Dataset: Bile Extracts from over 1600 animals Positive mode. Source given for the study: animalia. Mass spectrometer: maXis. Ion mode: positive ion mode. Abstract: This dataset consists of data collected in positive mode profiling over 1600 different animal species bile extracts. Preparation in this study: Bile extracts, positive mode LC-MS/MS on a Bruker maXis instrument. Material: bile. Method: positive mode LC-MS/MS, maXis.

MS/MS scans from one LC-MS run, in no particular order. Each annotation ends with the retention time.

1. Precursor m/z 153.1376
(153.1377,100.00) C9H17N2+ precursor
(96.0815,10.46) C6H10N+ (C3H7N lost)
(111.0917,6.76) C6H11N2+ (C3H6 lost)
(125.1052,4.91)
(97.0888,4.86)
-> The ion is C9H17N2+. Estimated probability 1.00. It comes off at 10.4 min.

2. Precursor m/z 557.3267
(183.0440,100.00)
(339.2596,67.19)
(321.2574,39.36)
(396.2828,34.18)
(126.0190,31.13) C5H4NO3+
(397.2933,23.19)
(521.3004,21.28) C28H45N2O5S+ (2 H2O lost)
(215.1738,20.45) C11H23N2O2+
(175.1457,19.53)
(201.1644,18.08) C15H21+
(321.2253,16.86)
(234.1447,13.50)
(340.2672,13.12) C20H38NOS+
(414.2931,12.96)
(368.2829,12.66)
(229.1589,12.21) C16H21O+
(145.0960,10.75)
(199.1442,10.60) C10H19N2O2+
(189.1547,10.22)
(184.0504,9.99)
(227.1730,9.61) C12H23N2O2+
(211.1509,9.46) C13H23S+
(322.2643,9.23)
(297.2524,9.00) C17H33N2O2+
(161.1330,8.92) C12H17+
(386.3133,8.47)
(239.1631,8.01)
(415.2978,7.78)
(123.1121,7.70)
(128.0130,7.55)
(185.0324,7.02)
(245.1750,6.63)
(458.3021,6.63)
(286.1875,6.48)
(177.1012,6.41)
(225.1569,6.41)
-> C28H48N2O7S, [M+H]+: CC(CCC(=O)NCC(=O)NCCS(=O)(=O)O)C1CCC2C3CCC4CC(O)CCC4(C)C3CC(O)C12C or an isomer (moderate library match). It comes off at 4.7 min.

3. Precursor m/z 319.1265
(241.0954,100.00) C14H13N2O2+ (C2H6O3 lost)
(256.0960,36.96) C15H14NO3+ (CH5NO2 lost)
(226.0720,32.35) C10H12NO5+ (C6H7N lost)
(255.1111,23.10) C15H15N2O2+ (CH2O2 + H2O lost)
(240.0902,23.00)
(213.1026,22.38) C13H13N2O+
(283.1059,18.88) C16H15N2O3+ (2 H2O lost)
(242.1000,14.01)
(229.0986,13.92) C13H13N2O2+ (C3H6O3 lost)
(227.1197,13.60) C14H15N2O+ (C2H4O4 lost)
(212.0937,10.50)
(257.0955,7.81)
(225.0675,7.13) C13H9N2O2+ (C3H10O3 lost)
(210.0884,6.90)
(284.1070,6.52)
(198.0812,6.49)
(227.0823,5.45) C13H11N2O2+ (C3H8O3 lost)
(162.0539,4.45) C9H8NO2+
(228.1080,4.39)
(200.1046,4.38)
(164.0720,3.91)
(187.0879,3.67)
(214.0945,3.58)
(211.0760,3.17)
(199.0835,3.16)
(170.1003,3.15)
(238.0840,2.78)
(185.1028,2.68)
(243.0981,2.52)
(254.1056,2.45)
(230.0974,2.32)
(209.1049,2.31)
(167.0752,2.29)
(136.0753,2.14)
(222.0777,2.08)
(302.1029,2.08)
-> C16H19N2O5+; most likely C16H18N2O5 as [M+H]+. No structure assigned. Estimated probability 0.93. It comes off at 3.3 min.
Ranked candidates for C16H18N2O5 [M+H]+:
  C=CC1=C(C)C(O)(C=C2NC(=O)C(CCC(=O)O)=C2C)NC1=O (0.10)
  C=CC1=C(C)C(=O)NC1(O)C=C1NC(=O)C(CCC(=O)O)=C1C (0.08)
  C=CC1=C(C)C(=O)NC1=CC1(O)NC(=O)C(CCC(=O)O)=C1C (0.05)
  not listed (0.77)

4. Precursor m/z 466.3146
(337.2540,100.00) C24H33O+
(412.2798,85.79)
(158.0811,84.08) C7H12NO3+
(319.2416,75.00) C24H31+
(227.1418,57.03) C16H19O+
(213.1609,54.59)
(199.1490,43.68) C15H19+
(338.2576,38.96)
(227.1787,35.11) C17H23+
(209.1324,34.52) C16H17+
(145.0982,28.66)
(211.1445,26.83)
(159.1183,26.37)
(320.2432,26.37)
(413.2847,25.46)
(183.1179,23.63) C14H15+
(185.1302,22.45)
(229.1524,21.55)
(293.2226,19.97)
(131.0849,19.52) C10H11+
(157.0950,19.32)
(309.2592,18.08)
(121.0963,17.30)
(173.1363,17.30)
(243.1772,17.30)
(201.1631,15.73) C15H21+
(147.1214,15.54)
(109.1004,14.95) C8H13+
(107.0840,14.75) C8H11+
(295.2162,14.29)
(355.2601,13.90) C24H35O2+
(159.0898,13.65)
(295.2477,13.51)
(255.2132,13.45)
(133.1015,12.99) C10H13+
(223.1476,12.93) C17H19+
-> Formula C26H43NO6, ion [M+H]+. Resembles glycocholic acid (C(=O)(O)CNC(=O)CCC(C)C1CCC2C3C(O)CC4CC(O)CCC4(C)C3CC(O)C12C) but not peak for peak; possibly an isomer. Alternative with the same formula: glycohyocholic acid (CC(CCC(=O)NCC(=O)O)C1CCC2C3C(O)C(O)C4CC(O)CCC4(C)C3CCC12C). It comes off at 4.6 min.

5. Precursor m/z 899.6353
(414.2976,100.00) C26H40NO3+
(415.3010,27.49)
(432.3084,20.64) C26H42NO4+
(339.2635,8.42) C19H35N2O3+
(433.3137,5.63)
(416.3041,4.07)
(158.0801,3.42)
(321.2544,3.37)
(201.1641,2.77)
(340.2727,2.65)
(215.1789,2.37)
(450.3145,2.28)
(161.1311,1.77)
(238.1409,1.71)
(175.1471,1.63)
(252.1568,1.31)
(189.1621,1.28)
(451.3211,1.17)
-> The ion is C52H87N2O10+. Estimated probability 1.00. It comes off at 5.1 min.
Ranked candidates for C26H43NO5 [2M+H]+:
  Glycoursodeoxycholic acid, CC(CCC(=O)NCC(=O)O)C1CCC2C3C(O)CC4CC(O)CCC4(C)C3CCC12C (0.30)
  glycodeoxycholic acid, CC(CCC(=O)NCC(=O)O)C1CCC2C3CCC4CC(O)CCC4(C)C3CC(O)C12C (0.06)
  Glycohyodeoxycholic acid, CC(CCC(=O)NCC(=O)O)C1CCC2C3CC(O)C4CC(O)CCC4(C)C3CCC12C (0.05)
  not listed (0.59)

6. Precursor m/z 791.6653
(407.3257,100.00) C27H44NaO+
(425.3356,51.81) C27H46NaO2+
(408.3276,26.37)
(426.3392,15.45)
(448.3521,6.62)
(409.3316,4.08)
(449.3546,2.51)
(427.3470,2.27)
(226.9498,1.44)
(425.2151,1.10)
(216.9247,1.08)
-> The ion is C54H88NaO2+. Estimated probability 0.97. It comes off at 9.3 min.

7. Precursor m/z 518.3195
(459.2453,100.00) C21H41NaO7P+ (C3H9N lost)
(104.1051,33.35)
(313.2718,25.66) C19H37O3+
(146.9819,25.51) C2H5NaO4P+
(460.2514,22.17)
(314.2766,9.64)
(518.3195,7.15) C24H50NNaO7P+ precursor
(461.2566,5.91)
(415.2159,5.16)
(176.9880,2.40)
(147.9799,2.15)
(109.0983,1.94)
(216.9802,1.91)
(105.1096,1.90)
(184.0746,1.80)
(478.2567,1.59)
(478.3350,1.54)
(95.0851,1.28)
(164.9948,1.28)
(257.2545,1.23)
(239.2268,1.11)
-> [M+Na]+ of LPC 16:0, C24H50NO7P. Estimated probability 0.96. It comes off at 5.9 min.

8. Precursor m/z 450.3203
(414.2958,100.00) C26H40NO3+ (2 H2O lost)
(201.1629,90.09) C15H21+
(339.2675,87.94) C24H35O+
(321.2570,57.86) C24H33+
(215.1777,51.17) C16H23+
(158.0796,41.26) C7H12NO3+
(175.1482,39.58) C13H19+
(337.2515,38.55)
(213.1635,35.82) C16H21+
(340.2707,35.50)
(187.1472,28.81) C14H19+
(147.1133,28.76)
(415.2959,27.78)
(161.1340,27.20)
(159.1170,27.08) C12H15+
(163.1120,25.20) C11H15O+
(135.1144,25.02)
(252.1557,24.57)
(137.0970,23.83)
(177.1306,21.97)
(211.1463,21.97) C16H19+
(185.1318,20.12) C14H17+
(133.0972,19.82)
(199.1497,19.62) C15H19+
(412.2864,19.08)
(149.1329,18.63) C11H17+
(338.2560,18.42)
(119.0845,17.85) C9H11+
(163.1471,17.10)
(173.1275,16.77)
(107.0816,16.70)
(229.1564,16.65) C16H21O+
(212.1280,16.44)
(238.1431,16.44) C13H20NO3+
(189.1574,16.32)
(257.1891,15.91) C18H25O+
-> Tentative: Glycoursodeoxycholic acid (C26H43NO5, [M+H]+), O=C(O)CNC(=O)CCC(C)C1CCC2C3C(O)CC4CC(O)CCC4(C)C3CCC12C, or a close isomer. Could also be glycodeoxycholic acid (CC(CCC(=O)NCC(=O)O)C1CCC2C3CCC4CC(O)CCC4(C)C3CC(O)C12C). It comes off at 5.1 min.
